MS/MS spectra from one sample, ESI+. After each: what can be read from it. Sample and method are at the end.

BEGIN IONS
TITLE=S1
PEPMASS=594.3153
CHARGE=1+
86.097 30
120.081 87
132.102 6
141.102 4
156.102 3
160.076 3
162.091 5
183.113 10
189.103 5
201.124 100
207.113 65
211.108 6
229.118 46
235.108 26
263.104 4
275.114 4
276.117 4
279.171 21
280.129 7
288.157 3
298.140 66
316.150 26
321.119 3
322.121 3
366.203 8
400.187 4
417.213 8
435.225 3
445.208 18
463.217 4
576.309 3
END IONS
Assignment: Ion C28H44N5O9+, likely [M+H]+ of C28H43N5O9; structure open. Likely class: Polypeptides. RT 4.0 min.
Fragment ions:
  463.217: C22H31N4O7+ loss of C6H13NO2
  445.208: C22H29N4O6+ loss of C6H15NO3
  400.187: C21H26N3O5+ loss of C7H18N2O4
  366.203: C18H28N3O5+
  316.150: C13H22N3O6+
  298.140: C13H20N3O5+
  280.129: C13H18N3O4+
  279.171: C15H23N2O3+
  263.104: C13H15N2O4+
  235.108: C12H15N2O3+
  229.118: C10H17N2O4+
  211.108: C10H15N2O3+
  207.113: C11H15N2O2+
  201.124: C9H17N2O3+
  189.103: C11H13N2O+
  183.113: C9H15N2O2+
  162.091: C10H12NO+
  132.102: C6H14NO2+
  120.081: C8H10N+
  86.097: C5H12N+

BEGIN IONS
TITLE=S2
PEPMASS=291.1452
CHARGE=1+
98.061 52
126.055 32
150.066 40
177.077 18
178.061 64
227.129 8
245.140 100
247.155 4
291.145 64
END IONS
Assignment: Ion C14H19N4O3+, likely [M+H]+ of C14H18N4O3; structure open. Likely class: Carboxylic acids and derivatives. RT 3.9 min.
Fragment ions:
  291.145: C14H19N4O3+ precursor
  245.140: C13H17N4O+ loss of CH2O2
  227.129: C13H15N4+ loss of CH2O2 + H2O
  178.061: C8H8N3O2+ loss of C6H11NO
  177.077: C8H9N4O+ loss of C6H10O2
  150.066: C7H8N3O+ loss of C7H11NO2
  126.055: C6H8NO2+ loss of C8H11N3O
  98.061: C5H8NO+ loss of C9H11N3O2

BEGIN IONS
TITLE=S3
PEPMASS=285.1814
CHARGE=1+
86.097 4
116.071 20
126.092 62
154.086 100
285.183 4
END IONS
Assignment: The ion is C14H25N2O4+. Likely class: Carboxylic acids and derivatives. RT 4.0 min.
Fragment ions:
  285.183: C14H25N2O4+ precursor
  154.086: C8H12NO2+ loss of C6H13NO2
  126.092: C7H12NO+ loss of C7H13NO3
  116.071: C5H10NO2+ loss of C9H15NO2
  86.097: C5H12N+ loss of C9H13NO4

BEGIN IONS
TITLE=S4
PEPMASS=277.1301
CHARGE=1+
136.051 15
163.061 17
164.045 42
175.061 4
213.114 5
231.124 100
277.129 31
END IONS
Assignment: The ion is C13H17N4O3+. Likely class: Carboxylic acids and derivatives. RT 3.8 min.
Fragment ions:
  277.129: C13H17N4O3+ precursor
  231.124: C12H15N4O+ loss of CH2O2
  213.114: C12H13N4+ loss of CH2O2 + H2O
  164.045: C7H6N3O2+ loss of C6H11NO
  163.061: C7H7N4O+ loss of C6H10O2
  136.051: C6H6N3O+ loss of C7H11NO2

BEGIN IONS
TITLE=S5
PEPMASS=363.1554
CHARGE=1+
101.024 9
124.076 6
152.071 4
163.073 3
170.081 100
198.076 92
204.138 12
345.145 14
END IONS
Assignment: Ion C18H23N2O6+, likely [M+H]+ of C18H22N2O6; structure open. Likely class: Carboxylic acids and derivatives. RT 3.9 min.
Ranked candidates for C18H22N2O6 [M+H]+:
  O=C(O)CCC(=O)N1CCCC1C(=O)NC(Cc1ccccc1)C(=O)O (in silico): 0.19
  other: 0.81
Fragment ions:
  345.145: C18H21N2O5+ loss of H2O
  204.138: C13H18NO+ loss of C5H5NO5
  198.076: C9H12NO4+ loss of C9H11NO2
  170.081: C8H12NO3+ loss of C10H11NO3
  124.076: C7H10NO+
  101.024: C4H5O3+

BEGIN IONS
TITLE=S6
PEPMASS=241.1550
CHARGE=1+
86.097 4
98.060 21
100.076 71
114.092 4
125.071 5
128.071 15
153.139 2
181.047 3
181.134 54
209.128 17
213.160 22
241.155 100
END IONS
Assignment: Ion C12H21N2O3+, likely [M+H]+ of C12H20N2O3; structure open. Likely class: Carboxylic acids and derivatives. RT 3.8 min.
Ranked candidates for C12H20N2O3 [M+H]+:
  Gallaecimonamide B, COC12CCCN1C(=O)C(CC(C)C)NC2=O: 0.21
  Methylcordysinin A, COC1CCC2C(=O)NC(CC(C)C)C(=O)N12: 0.13
  other: 0.66
Fragment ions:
  241.155: C12H21N2O3+ precursor
  213.160: C11H21N2O2+ loss of CO
  209.128: C11H17N2O2+ loss of CH4O
  181.134: C10H17N2O+ loss of C2H4O2
  128.071: C6H10NO2+ loss of C6H11NO
  125.071: C6H9N2O+ loss of C6H12O2
  114.092: C6H12NO+ loss of C6H9NO2
  100.076: C5H10NO+ loss of C7H11NO2
  98.060: C5H8NO+ loss of C7H13NO2
  86.097: C5H12N+ loss of C7H9NO3

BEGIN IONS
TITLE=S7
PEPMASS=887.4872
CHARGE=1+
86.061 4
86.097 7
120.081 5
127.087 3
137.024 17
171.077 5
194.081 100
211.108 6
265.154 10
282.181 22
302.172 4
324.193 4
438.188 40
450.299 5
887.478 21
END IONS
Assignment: Unassigned. RT 3.9 min.

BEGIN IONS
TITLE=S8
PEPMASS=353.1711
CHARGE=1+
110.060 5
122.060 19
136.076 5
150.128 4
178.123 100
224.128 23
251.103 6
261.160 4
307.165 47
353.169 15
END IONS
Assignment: Ion C17H25N2O6+, likely [M+H]+ of C17H24N2O6; structure open. Likely class: Carboxylic acids and derivatives. RT 3.9 min.
Fragment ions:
  353.169: C17H25N2O6+ precursor
  307.165: C16H23N2O4+ loss of CH2O2
  251.103: C12H15N2O4+ loss of C5H10O2
  224.128: C12H18NO3+ loss of C5H7NO3
  178.123: C11H16NO+ loss of C6H9NO5
  136.076: C8H10NO+
  122.060: C7H8NO+
  110.060: C6H8NO+

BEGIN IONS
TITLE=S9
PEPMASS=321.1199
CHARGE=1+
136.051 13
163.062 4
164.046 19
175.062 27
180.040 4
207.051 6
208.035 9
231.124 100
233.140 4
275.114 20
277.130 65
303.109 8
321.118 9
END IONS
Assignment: Ion C14H17N4O5+, likely [M+H]+ of C14H16N4O5; structure open. Likely class: Carboxylic acids and derivatives. RT 3.9 min.
Fragment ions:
  321.118: C14H17N4O5+ precursor
  303.109: C14H15N4O4+ loss of H2O
  277.130: C13H17N4O3+ loss of CO2
  275.114: C13H15N4O3+ loss of CH2O2
  233.140: C12H17N4O+ loss of C2O4
  231.124: C12H15N4O+ loss of C2H2O4
  208.035: C8H6N3O4+ loss of C6H11NO
  207.051: C8H7N4O3+ loss of C6H10O2
  180.040: C7H6N3O3+ loss of C7H11NO2
  175.062: C8H7N4O+ loss of C6H10O4
  164.046: C7H6N3O2+ loss of C7H11NO3
  163.062: C7H7N4O+ loss of C7H10O4
  136.051: C6H6N3O+ loss of C8H11NO4

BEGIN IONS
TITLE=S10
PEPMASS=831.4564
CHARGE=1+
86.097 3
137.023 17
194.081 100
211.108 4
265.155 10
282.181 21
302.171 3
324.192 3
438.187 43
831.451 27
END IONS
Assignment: Unassigned. RT 3.9 min.

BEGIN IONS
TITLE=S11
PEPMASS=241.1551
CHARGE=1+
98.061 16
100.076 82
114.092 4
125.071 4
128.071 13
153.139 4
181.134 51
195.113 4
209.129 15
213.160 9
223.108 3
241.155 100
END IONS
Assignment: Ion C12H21N2O3+, likely [M+H]+ of C12H20N2O3; structure open. Likely class: Carboxylic acids and derivatives. RT 3.9 min.
Ranked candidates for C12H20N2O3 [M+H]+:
  Gallaecimonamide B, COC12CCCN1C(=O)C(CC(C)C)NC2=O: 0.21
  Methylcordysinin A, COC1CCC2C(=O)NC(CC(C)C)C(=O)N12: 0.13
  other: 0.66
Fragment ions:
  241.155: C12H21N2O3+ precursor
  213.160: C11H21N2O2+ loss of CO
  209.129: C11H17N2O2+ loss of CH4O
  195.113: C10H15N2O2+ loss of C2H6O
  181.134: C10H17N2O+ loss of C2H4O2
  153.139: C9H17N2+ loss of C3H4O3
  128.071: C6H10NO2+ loss of C6H11NO
  125.071: C6H9N2O+ loss of C6H12O2
  114.092: C6H12NO+ loss of C6H9NO2
  100.076: C5H10NO+ loss of C7H11NO2
  98.061: C5H8NO+ loss of C7H13NO2

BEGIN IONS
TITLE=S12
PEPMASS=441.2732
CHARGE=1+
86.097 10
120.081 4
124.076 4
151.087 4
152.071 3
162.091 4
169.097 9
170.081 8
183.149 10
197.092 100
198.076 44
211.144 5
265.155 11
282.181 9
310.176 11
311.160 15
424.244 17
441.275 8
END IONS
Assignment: Ion C21H37N4O6+, likely [M+H]+ of C21H36N4O6; structure open. Likely class: Carboxylic acids and derivatives. RT 3.9 min.
Fragment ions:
  441.275: C21H37N4O6+ precursor
  424.244: C21H34N3O6+ loss of NH3
  311.160: C15H23N2O5+ loss of C6H14N2O
  310.176: C15H24N3O4+ loss of C6H13NO2
  282.181: C14H24N3O3+ loss of C7H13NO3
  265.155: C14H21N2O3+ loss of C7H16N2O3
  211.144: C11H19N2O2+
  198.076: C9H12NO4+
  197.092: C9H13N2O3+
  183.149: C10H19N2O+
  170.081: C8H12NO3+
  169.097: C8H13N2O2+
  151.087: C8H11N2O+
  120.081: C8H10N+
  86.097: C5H12N+

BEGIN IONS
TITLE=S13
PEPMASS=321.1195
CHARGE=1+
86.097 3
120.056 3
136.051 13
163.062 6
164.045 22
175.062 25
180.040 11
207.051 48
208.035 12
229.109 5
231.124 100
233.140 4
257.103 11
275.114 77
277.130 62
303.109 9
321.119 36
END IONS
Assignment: Ion C14H17N4O5+, likely [M+H]+ of C14H16N4O5; structure open. Likely class: Carboxylic acids and derivatives. RT 4.0 min.
Fragment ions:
  321.119: C14H17N4O5+ precursor
  303.109: C14H15N4O4+ loss of H2O
  277.130: C13H17N4O3+ loss of CO2
  275.114: C13H15N4O3+ loss of CH2O2
  257.103: C13H13N4O2+ loss of CH2O2 + H2O
  231.124: C12H15N4O+ loss of C2H2O4
  229.109: C12H13N4O+ loss of C2H4O4
  208.035: C8H6N3O4+ loss of C6H11NO
  207.051: C8H7N4O3+ loss of C6H10O2
  180.040: C7H6N3O3+ loss of C7H11NO2
  175.062: C8H7N4O+ loss of C6H10O4
  164.045: C7H6N3O2+ loss of C7H11NO3
  163.062: C7H7N4O+ loss of C7H10O4
  136.051: C6H6N3O+ loss of C8H11NO4

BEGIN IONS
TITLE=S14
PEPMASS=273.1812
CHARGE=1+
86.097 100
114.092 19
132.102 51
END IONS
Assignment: Ion C13H25N2O4+, likely [M+H]+ of C13H24N2O4; structure open. Likely class: Carboxylic acids and derivatives. RT 4.0 min.
Fragment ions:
  132.102: C6H14NO2+ loss of C7H11NO2
  114.092: C6H12NO+ loss of C7H13NO3
  86.097: C5H12N+ loss of C8H13NO4

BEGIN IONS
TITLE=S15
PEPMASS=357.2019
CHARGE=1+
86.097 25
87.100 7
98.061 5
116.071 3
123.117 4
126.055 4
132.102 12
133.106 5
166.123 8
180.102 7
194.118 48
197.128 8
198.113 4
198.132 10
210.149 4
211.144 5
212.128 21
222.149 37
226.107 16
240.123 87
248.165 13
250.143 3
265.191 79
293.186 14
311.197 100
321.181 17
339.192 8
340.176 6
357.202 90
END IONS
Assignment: Ion C17H29N2O6+, likely [M+H]+ of C17H28N2O6; structure open. Likely class: Carboxylic acids and derivatives. RT 4.0 min.
Fragment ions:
  357.202: C17H29N2O6+ precursor
  340.176: C17H26NO6+ loss of NH3
  339.192: C17H27N2O5+ loss of H2O
  321.181: C17H25N2O4+ loss of 2 H2O
  311.197: C16H27N2O4+ loss of CH2O2
  293.186: C16H25N2O3+ loss of CH2O2 + H2O
  265.191: C15H25N2O2+ loss of C2H4O4
  248.165: C15H22NO2+ loss of C2H7NO4
  240.123: C12H18NO4+ loss of C5H11NO2
  226.107: C11H16NO4+ loss of C6H13NO2
  222.149: C13H20NO2+ loss of C4H9NO4
  212.128: C11H18NO3+ loss of C6H11NO3
  211.144: C11H19N2O2+ loss of C6H10O4
  210.149: C12H20NO2+ loss of C5H9NO4
  197.128: C10H17N2O2+ loss of C7H12O4
  194.118: C11H16NO2+ loss of C6H13NO4
  180.102: C10H14NO2+ loss of C7H15NO4
  166.123: C10H16NO+ loss of C7H13NO5
  132.102: C6H14NO2+
  98.061: C5H8NO+
  86.097: C5H12N+

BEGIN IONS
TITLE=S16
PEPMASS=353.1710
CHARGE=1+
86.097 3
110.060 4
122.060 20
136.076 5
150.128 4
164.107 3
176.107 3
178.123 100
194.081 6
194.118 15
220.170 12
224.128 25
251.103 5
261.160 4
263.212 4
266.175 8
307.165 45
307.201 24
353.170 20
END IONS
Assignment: The ion is C17H25N2O6+. Likely class: Carboxylic acids and derivatives. RT 4.0 min.
Fragment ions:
  353.170: C17H25N2O6+ precursor
  307.165: C16H23N2O4+ loss of CH2O2
  266.175: C15H24NO3+ loss of C2HNO3
  251.103: C12H15N2O4+ loss of C5H10O2
  224.128: C12H18NO3+ loss of C5H7NO3
  220.170: C14H22NO+ loss of C3H3NO5
  194.118: C11H16NO2+ loss of C6H9NO4
  194.081: C10H12NO3+ loss of C7H13NO3
  178.123: C11H16NO+ loss of C6H9NO5
  150.128: C10H16N+
  136.076: C8H10NO+
  122.060: C7H8NO+

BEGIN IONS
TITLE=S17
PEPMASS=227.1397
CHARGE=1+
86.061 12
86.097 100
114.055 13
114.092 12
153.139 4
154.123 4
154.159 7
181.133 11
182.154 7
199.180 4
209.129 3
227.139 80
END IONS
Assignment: The ion is C11H19N2O3+. Likely class: Carboxylic acids and derivatives. RT 3.9 min.
Fragment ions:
  227.139: C11H19N2O3+ precursor
  181.133: C10H17N2O+ loss of CH2O2
  114.092: C6H12NO+ loss of C5H7NO2
  114.055: C5H8NO2+ loss of C6H11NO
  86.097: C5H12N+ loss of C6H7NO3
  86.061: C4H8NO+ loss of C7H11NO2

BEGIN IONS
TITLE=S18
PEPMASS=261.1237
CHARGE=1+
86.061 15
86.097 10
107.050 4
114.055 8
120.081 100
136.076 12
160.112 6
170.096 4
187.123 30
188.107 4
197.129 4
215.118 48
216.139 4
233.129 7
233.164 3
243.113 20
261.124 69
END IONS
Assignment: The ion is C14H17N2O3+. Likely class: Carboxylic acids and derivatives. RT 4.0 min.
Fragment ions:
  261.124: C14H17N2O3+ precursor
  243.113: C14H15N2O2+ loss of H2O
  233.129: C13H17N2O2+ loss of CO
  215.118: C13H15N2O+ loss of CH2O2
  187.123: C12H15N2+ loss of C2H2O3
  170.096: C12H12N+ loss of C2H5NO3
  160.112: C11H14N+ loss of C3H3NO3
  136.076: C8H10NO+ loss of C6H7NO2
  120.081: C8H10N+ loss of C6H7NO3
  114.055: C5H8NO2+ loss of C9H9NO
  107.050: C7H7O+ loss of C7H10N2O2
  86.097: C5H12N+ loss of C9H5NO3
  86.061: C4H8NO+ loss of C10H9NO2

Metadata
Source: Alteromonas
MS platform: Q Exactive
Extract: PPL SPE, acidified to pH 2
Medium: iron-free medium
Genotype: wild type
Dataset: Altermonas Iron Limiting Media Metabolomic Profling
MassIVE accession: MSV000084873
